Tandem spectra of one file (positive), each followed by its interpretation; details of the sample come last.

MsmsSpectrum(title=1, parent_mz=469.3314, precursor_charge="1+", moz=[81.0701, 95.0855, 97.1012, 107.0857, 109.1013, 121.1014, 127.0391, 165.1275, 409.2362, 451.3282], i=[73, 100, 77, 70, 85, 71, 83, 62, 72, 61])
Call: The ion is C30H45O4+. Retention 10.3 min.
Peaks: 81.0701 C6H9+; 95.0855 C7H11+; 97.1012 C7H13+; 107.0857 C8H11+; 109.1013 C8H13+; 121.1014 C9H13+; 127.0391 C6H7O3+; 165.1275 C11H17O+

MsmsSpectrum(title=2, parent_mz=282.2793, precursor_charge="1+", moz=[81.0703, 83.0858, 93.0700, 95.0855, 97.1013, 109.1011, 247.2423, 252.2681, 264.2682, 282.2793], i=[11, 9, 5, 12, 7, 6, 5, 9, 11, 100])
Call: The ion is C18H36NO+. Retention 9.9 min.
Peaks: 81.0703 C6H9+; 83.0858 C6H11+; 93.0700 C7H9+; 95.0855 C7H11+; 97.1013 C7H13+; 109.1011 C8H13+; 247.2423 C18H31+; 252.2681 C17H34N+; 264.2682 C18H34N+; 282.2793 C18H36NO+ precursor

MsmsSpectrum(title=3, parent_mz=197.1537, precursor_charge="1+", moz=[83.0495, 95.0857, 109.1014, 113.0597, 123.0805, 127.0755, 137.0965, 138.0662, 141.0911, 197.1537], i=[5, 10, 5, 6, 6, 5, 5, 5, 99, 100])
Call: The ion is C12H21O2+. Retention 10.0 min.
Peaks: 83.0495 C5H7O+; 95.0857 C7H11+; 109.1014 C8H13+; 113.0597 C6H9O2+; 123.0805 C8H11O+; 127.0755 C7H11O2+; 137.0965 C9H13O+; 141.0911 C8H13O2+; 197.1537 C12H21O2+ precursor

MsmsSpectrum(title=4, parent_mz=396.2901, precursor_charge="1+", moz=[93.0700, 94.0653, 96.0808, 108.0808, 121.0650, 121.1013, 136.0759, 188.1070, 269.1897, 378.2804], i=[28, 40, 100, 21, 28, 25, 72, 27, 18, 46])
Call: The ion is C26H38NO2+. Retention 9.8 min.
Peaks: 93.0700 C7H9+; 94.0653 C6H8N+; 96.0808 C6H10N+; 108.0808 C7H10N+; 121.0650 C8H9O+; 121.1013 C9H13+; 136.0759 C8H10NO+; 188.1070 C12H14NO+; 269.1897 C19H25O+; 378.2804 C26H36NO+

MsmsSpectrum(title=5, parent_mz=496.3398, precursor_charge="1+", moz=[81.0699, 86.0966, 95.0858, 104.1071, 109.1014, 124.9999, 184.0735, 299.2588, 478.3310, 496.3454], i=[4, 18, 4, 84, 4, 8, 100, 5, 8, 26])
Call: Lipid: LPC 16:0 (C24H50NO7P, [M+H]+). The spectrum gives chain length, not branching or attachment site. Retention 10.3 min.
Peaks: 81.0699 C6H9+; 86.0966 C5H12N+; 104.1071 C5H14NO+; 124.9999 C2H6O4P+; 184.0735 C5H15NO4P+; 299.2588 C18H35O3+; 478.3310 C24H49NO6P+; 496.3454 C24H51NO7P+ precursor

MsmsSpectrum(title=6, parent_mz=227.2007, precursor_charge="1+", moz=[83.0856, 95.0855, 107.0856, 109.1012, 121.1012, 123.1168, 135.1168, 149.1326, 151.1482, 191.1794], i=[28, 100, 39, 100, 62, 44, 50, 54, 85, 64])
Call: The ion is C14H27O2+. Retention 9.7 min.
Peaks: 83.0856 C6H11+; 95.0855 C7H11+; 107.0856 C8H11+; 109.1012 C8H13+; 121.1012 C9H13+; 123.1168 C9H15+; 149.1326 C11H17+; 151.1482 C11H19+; 191.1794 C14H23+

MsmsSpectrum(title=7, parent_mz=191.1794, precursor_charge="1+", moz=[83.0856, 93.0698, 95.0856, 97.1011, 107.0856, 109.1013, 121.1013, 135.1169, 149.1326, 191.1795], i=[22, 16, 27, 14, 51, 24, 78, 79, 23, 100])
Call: The ion is C14H23+. Retention 9.7 min.
Peaks: 83.0856 C6H11+; 93.0698 C7H9+; 95.0856 C7H11+; 97.1011 C7H13+; 107.0856 C8H11+; 109.1013 C8H13+; 121.1013 C9H13+; 135.1169 C10H15+; 149.1326 C11H17+; 191.1795 C14H23+ precursor

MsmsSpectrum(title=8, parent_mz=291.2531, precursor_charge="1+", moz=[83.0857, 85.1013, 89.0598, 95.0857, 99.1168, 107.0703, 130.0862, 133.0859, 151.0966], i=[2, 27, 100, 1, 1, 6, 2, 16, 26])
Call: Likely formula C16H34O4 ([M+H]+, ion C16H35O4+). Retention 10.4 min.
Possible structures for C16H34O4 [M+H]+ (probability): 2-[2-(2-decoxyethoxy)ethoxy]ethanol, CCCCCCCCCCOCCOCCOCCO 0.30; 2-[2-[2-(8-methylnonoxy)ethoxy]ethoxy]ethanol, CC(C)CCCCCCCOCCOCCOCCO 0.16; 2-[2-[2-(7-methylnonoxy)ethoxy]ethoxy]ethanol, CCC(C)CCCCCCOCCOCCOCCO 0.06; 2-[2-[2-(3-methylnonoxy)ethoxy]ethoxy]ethanol, CCCCCCC(C)CCOCCOCCOCCO 0.06; not listed 0.42
Peaks: 85.1013 C6H13+; 107.0703 C4H11O3+; 151.0966 C6H15O4+

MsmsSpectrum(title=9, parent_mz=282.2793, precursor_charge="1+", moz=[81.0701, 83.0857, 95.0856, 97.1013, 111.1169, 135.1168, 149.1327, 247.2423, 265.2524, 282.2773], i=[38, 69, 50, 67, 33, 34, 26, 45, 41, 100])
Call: Lipid FA 18:1 amide (C18H35NO, [M+H]+), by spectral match. Retention 10.4 min.
Peaks: 81.0701 C6H9+; 83.0857 C6H11+; 95.0856 C7H11+; 97.1013 C7H13+; 111.1169 C8H15+; 135.1168 C10H15+; 149.1327 C11H17+; 247.2423 C18H31+; 265.2524 C18H33O+; 282.2773 C18H36NO+ precursor

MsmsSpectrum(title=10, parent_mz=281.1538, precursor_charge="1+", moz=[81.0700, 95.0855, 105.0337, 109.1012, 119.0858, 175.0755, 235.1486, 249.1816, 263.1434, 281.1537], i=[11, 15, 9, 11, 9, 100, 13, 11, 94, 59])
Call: Likely formula C19H20O2 ([M+H]+, ion C19H21O2+). Retention 10.3 min.
Peaks: 81.0700 C6H9+; 95.0855 C7H11+; 105.0337 C7H5O+; 109.1012 C8H13+; 119.0858 C9H11+; 175.0755 C11H11O2+; 235.1486 C18H19+; 263.1434 C19H19O+; 281.1537 C19H21O2+ precursor

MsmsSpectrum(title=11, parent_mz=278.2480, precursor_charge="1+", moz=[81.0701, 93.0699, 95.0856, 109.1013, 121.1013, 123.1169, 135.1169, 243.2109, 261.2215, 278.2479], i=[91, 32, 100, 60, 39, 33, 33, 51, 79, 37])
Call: The ion is C18H32NO+. Retention 10.3 min.
Peaks: 81.0701 C6H9+; 93.0699 C7H9+; 95.0856 C7H11+; 109.1013 C8H13+; 121.1013 C9H13+; 123.1169 C9H15+; 135.1169 C10H15+; 243.2109 C18H27+; 261.2215 C18H29O+; 278.2479 C18H32NO+ precursor

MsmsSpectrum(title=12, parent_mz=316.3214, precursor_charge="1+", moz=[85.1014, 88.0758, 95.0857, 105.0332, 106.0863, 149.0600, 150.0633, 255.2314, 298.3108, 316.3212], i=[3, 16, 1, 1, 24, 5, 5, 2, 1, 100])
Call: The ion is C19H42NO2+. Retention 9.9 min.
Peaks: 85.1014 C6H13+; 95.0857 C7H11+; 298.3108 C19H40NO+; 316.3212 C19H42NO2+ precursor

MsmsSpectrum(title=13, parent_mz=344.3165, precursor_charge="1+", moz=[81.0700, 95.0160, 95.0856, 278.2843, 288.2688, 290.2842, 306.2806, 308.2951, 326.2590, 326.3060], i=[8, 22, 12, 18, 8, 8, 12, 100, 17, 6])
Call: Likely formula C20H41NO3 ([M+H]+, ion C20H42NO3+). Retention 9.8 min.
Peaks: 81.0700 C6H9+; 95.0856 C7H11+; 278.2843 C19H36N+; 290.2842 C20H36N+; 308.2951 C20H38NO+; 326.3060 C20H40NO2+

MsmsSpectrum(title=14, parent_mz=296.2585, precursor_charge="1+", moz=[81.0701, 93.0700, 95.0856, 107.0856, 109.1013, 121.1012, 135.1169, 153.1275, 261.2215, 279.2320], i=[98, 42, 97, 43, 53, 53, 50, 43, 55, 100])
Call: The ion is C18H34NO2+. Retention 10.4 min.
Peaks: 81.0701 C6H9+; 93.0700 C7H9+; 95.0856 C7H11+; 107.0856 C8H11+; 109.1013 C8H13+; 121.1012 C9H13+; 135.1169 C10H15+; 153.1275 C10H17O+; 261.2215 C18H29O+; 279.2320 C18H31O2+

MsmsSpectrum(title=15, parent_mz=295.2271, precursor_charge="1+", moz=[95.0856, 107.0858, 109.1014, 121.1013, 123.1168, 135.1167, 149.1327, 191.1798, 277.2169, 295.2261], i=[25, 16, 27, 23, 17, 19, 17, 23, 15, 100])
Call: The ion is C18H31O3+. Retention 10.0 min.
Peaks: 95.0856 C7H11+; 107.0858 C8H11+; 109.1014 C8H13+; 121.1013 C9H13+; 123.1168 C9H15+; 135.1167 C10H15+; 149.1327 C11H17+; 191.1798 C14H23+; 277.2169 C18H29O2+; 295.2261 C18H31O3+ precursor

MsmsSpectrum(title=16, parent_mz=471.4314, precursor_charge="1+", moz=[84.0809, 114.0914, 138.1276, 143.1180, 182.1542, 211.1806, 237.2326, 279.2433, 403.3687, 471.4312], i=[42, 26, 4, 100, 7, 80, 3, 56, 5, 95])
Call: Likely formula C31H54N2O ([M+H]+, ion C31H55N2O+). Retention 10.1 min.
Peaks: 84.0809 C5H10N+; 114.0914 C6H12NO+; 143.1180 C7H15N2O+; 182.1542 C11H20NO+; 211.1806 C12H23N2O+; 279.2433 C17H31N2O+; 403.3687 C26H47N2O+; 471.4312 C31H55N2O+ precursor

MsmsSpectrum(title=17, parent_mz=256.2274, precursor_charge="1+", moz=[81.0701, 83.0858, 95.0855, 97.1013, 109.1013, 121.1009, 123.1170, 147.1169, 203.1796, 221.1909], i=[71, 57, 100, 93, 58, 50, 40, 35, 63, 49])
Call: The ion is C15H30NO2+. Retention 10.2 min.
Peaks: 81.0701 C6H9+; 83.0858 C6H11+; 95.0855 C7H11+; 97.1013 C7H13+; 109.1013 C8H13+; 121.1009 C9H13+; 123.1170 C9H15+; 203.1796 C15H23+; 221.1909 C15H25O+

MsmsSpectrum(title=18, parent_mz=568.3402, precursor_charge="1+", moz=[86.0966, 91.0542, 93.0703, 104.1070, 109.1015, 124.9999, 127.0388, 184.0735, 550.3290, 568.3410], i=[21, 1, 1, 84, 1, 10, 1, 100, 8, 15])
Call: Fragments are those of a lysophosphatidylcholine. Mass fits LPC 22:6, C30H50NO7P, as [M+H]+. Retention 10.0 min.
Peaks: 86.0966 C5H12N+; 104.1070 C5H14NO+; 124.9999 C2H6O4P+; 184.0735 C5H15NO4P+; 550.3290 C30H49NO6P+; 568.3410 C30H51NO7P+ precursor

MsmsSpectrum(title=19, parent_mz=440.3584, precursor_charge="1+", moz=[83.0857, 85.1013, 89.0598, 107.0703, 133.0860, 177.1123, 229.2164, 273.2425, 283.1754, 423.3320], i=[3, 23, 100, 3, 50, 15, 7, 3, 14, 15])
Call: Likely formula C22H46O7 ([M+NH4]+, ion C22H50NO7+). Retention 10.3 min.
Possible structures for C22H46O7 [M+NH4]+ (probability): CCCCCCCCCCOCCOCCOCCOCCOCCOCCO 0.45; CC(C)CCCCCCCOCCOCCOCCOCCOCCOCCO 0.06; not listed 0.49
Peaks: 85.1013 C6H13+; 89.0598 C4H9O2+; 133.0860 C6H13O3+; 177.1123 C8H17O4+; 229.2164 C14H29O2+; 283.1754 C12H27O7+; 423.3320 C22H47O7+

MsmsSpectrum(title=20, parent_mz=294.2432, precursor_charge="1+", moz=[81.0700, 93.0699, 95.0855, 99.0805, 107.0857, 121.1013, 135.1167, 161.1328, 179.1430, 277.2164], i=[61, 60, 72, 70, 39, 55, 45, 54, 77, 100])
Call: The ion is C18H32NO2+. Retention 10.0 min.
Peaks: 81.0700 C6H9+; 93.0699 C7H9+; 95.0855 C7H11+; 99.0805 C6H11O+; 107.0857 C8H11+; 121.1013 C9H13+; 135.1167 C10H15+; 161.1328 C12H17+; 179.1430 C12H19O+; 277.2164 C18H29O2+

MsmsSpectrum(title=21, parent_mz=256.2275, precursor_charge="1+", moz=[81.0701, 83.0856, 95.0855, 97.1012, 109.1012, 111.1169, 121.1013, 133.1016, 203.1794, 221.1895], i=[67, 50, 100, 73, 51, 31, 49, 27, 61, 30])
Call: The ion is C15H30NO2+. Retention 9.7 min.
Peaks: 81.0701 C6H9+; 83.0856 C6H11+; 95.0855 C7H11+; 97.1012 C7H13+; 109.1012 C8H13+; 111.1169 C8H15+; 121.1013 C9H13+; 133.1016 C10H13+; 203.1794 C15H23+; 221.1895 C15H25O+

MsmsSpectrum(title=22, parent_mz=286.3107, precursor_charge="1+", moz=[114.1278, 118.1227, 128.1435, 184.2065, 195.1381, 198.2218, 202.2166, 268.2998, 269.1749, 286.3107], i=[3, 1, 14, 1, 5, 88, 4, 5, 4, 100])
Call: Likely formula C18H39NO ([M+H]+, ion C18H40NO+). Retention 9.8 min.
Peaks: 128.1435 C8H18N+; 198.2218 C13H28N+; 202.2166 C12H28NO+; 268.2998 C18H38N+; 286.3107 C18H40NO+ precursor

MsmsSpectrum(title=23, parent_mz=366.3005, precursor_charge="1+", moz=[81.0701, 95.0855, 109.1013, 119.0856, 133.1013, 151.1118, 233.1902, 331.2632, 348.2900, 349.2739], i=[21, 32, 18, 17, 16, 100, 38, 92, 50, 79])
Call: The ion is C22H40NO3+. Retention 10.3 min.
Peaks: 81.0701 C6H9+; 95.0855 C7H11+; 109.1013 C8H13+; 119.0856 C9H11+; 133.1013 C10H13+; 151.1118 C10H15O+; 233.1902 C16H25O+; 331.2632 C22H35O2+; 348.2900 C22H38NO2+; 349.2739 C22H37O3+

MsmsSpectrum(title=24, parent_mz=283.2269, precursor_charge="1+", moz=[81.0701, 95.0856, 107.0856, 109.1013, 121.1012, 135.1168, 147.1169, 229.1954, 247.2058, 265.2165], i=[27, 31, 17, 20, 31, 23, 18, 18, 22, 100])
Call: Level 3: related to FA 18:2;O, with -CH2 (-14.0157 Da). 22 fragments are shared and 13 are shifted. Likely C17H30O3, observed as [M+H]+. Likely change: one CH2 fewer (demethylated form or lower homolog). The formula is firmer than the structure. Retention 10.3 min.
Peaks: 81.0701 C6H9+; 95.0856 C7H11+; 107.0856 C8H11+; 109.1013 C8H13+; 121.1012 C9H13+; 135.1168 C10H15+; 147.1169 C11H15+; 229.1954 C17H25+; 247.2058 C17H27O+; 265.2165 C17H29O2+

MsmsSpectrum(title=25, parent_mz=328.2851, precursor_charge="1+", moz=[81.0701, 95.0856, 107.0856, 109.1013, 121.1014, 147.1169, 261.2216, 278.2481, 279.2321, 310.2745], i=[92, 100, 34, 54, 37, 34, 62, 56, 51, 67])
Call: The ion is C19H38NO3+. Retention 9.8 min.
Peaks: 81.0701 C6H9+; 95.0856 C7H11+; 107.0856 C8H11+; 109.1013 C8H13+; 121.1014 C9H13+; 147.1169 C11H15+; 261.2216 C18H29O+; 278.2481 C18H32NO+; 279.2321 C18H31O2+; 310.2745 C19H36NO2+

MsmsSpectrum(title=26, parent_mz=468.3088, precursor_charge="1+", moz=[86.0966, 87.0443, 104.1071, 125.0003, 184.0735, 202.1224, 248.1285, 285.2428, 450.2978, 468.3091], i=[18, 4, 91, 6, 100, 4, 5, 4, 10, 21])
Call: LPC 14:0, C22H46NO7P, [M+H]+; lysophosphatidylcholine by its class-specific fragments. Retention 9.7 min.
Peaks: 86.0966 C5H12N+; 87.0443 C4H7O2+; 104.1071 C5H14NO+; 125.0003 C2H6O4P+; 184.0735 C5H15NO4P+; 248.1285 C14H18NO3+; 285.2428 C17H33O3+; 450.2978 C22H45NO6P+; 468.3091 C22H47NO7P+ precursor

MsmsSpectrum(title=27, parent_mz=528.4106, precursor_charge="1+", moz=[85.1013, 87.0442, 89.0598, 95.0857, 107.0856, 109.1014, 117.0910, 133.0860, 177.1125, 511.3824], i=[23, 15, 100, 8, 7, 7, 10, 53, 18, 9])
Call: Likely formula C26H54O9 ([M+NH4]+, ion C26H58NO9+). Likely class: Organooxygen compounds. Retention 10.4 min.
Possible structures for C26H54O9 [M+NH4]+ (probability): CCCCCCCCCCOCCOCCOCCOCCOCCOCCOCCOCCO 0.46; CC(C)CCCCCCCOCCOCCOCCOCCOCCOCCOCCOCCO 0.05; not listed 0.49
Peaks: 85.1013 C6H13+; 87.0442 C4H7O2+; 89.0598 C4H9O2+; 95.0857 C7H11+; 107.0856 C8H11+; 109.1014 C8H13+; 117.0910 C6H13O2+; 133.0860 C6H13O3+; 177.1125 C8H17O4+

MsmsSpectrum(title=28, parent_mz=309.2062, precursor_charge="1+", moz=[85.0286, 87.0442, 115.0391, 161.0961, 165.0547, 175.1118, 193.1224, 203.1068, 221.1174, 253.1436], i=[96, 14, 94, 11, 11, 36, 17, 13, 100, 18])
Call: Likely formula C18H28O4 ([M+H]+, ion C18H29O4+). Retention 10.3 min.
Peaks: 85.0286 C4H5O2+; 87.0442 C4H7O2+; 115.0391 C5H7O3+; 161.0961 C11H13O+; 165.0547 C9H9O3+; 175.1118 C12H15O+; 193.1224 C12H17O2+; 221.1174 C13H17O3+; 253.1436 C14H21O4+

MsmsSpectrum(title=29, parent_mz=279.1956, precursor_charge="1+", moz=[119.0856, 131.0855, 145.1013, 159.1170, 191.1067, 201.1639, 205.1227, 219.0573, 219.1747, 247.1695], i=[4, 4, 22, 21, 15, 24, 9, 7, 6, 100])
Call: The ion is C17H27O3+. Retention 10.4 min.
Peaks: 131.0855 C10H11+; 145.1013 C11H13+; 159.1170 C12H15+; 191.1067 C12H15O2+; 201.1639 C15H21+; 205.1227 C13H17O2+; 219.1747 C15H23O+; 247.1695 C16H23O2+

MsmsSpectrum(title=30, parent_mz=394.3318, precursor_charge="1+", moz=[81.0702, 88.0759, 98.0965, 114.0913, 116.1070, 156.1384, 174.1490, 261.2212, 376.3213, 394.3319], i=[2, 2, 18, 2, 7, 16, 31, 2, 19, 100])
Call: Likely formula C24H43NO3 ([M+H]+, ion C24H44NO3+). Retention 9.8 min.
Peaks: 81.0702 C6H9+; 88.0759 C4H10NO+; 98.0965 C6H12N+; 114.0913 C6H12NO+; 116.1070 C6H14NO+; 156.1384 C9H18NO+; 174.1490 C9H20NO2+; 261.2212 C18H29O+; 376.3213 C24H42NO2+; 394.3319 C24H44NO3+ precursor

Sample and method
Source given for the study: environmental samples
Acquired on: Q Exactive
Setting: oxycline
Extract: solid phase extraction (PPL), methanol
Method: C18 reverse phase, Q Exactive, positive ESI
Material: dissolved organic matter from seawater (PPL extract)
Data set: Lab ETNP 2017 and 2018
MassIVE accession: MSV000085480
